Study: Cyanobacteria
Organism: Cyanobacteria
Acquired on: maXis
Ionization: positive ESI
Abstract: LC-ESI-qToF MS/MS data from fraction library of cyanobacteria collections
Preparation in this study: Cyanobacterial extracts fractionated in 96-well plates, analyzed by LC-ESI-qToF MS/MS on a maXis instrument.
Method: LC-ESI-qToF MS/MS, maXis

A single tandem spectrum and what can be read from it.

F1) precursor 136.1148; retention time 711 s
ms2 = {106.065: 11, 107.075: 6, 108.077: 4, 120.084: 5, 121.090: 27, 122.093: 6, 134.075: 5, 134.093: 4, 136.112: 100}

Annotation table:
F1 (136.1148): The ion is C9H14N+.
Annotated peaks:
136.112: C9H14N+ (precursor)
106.065: C7H8N+ (loss of C2H6)
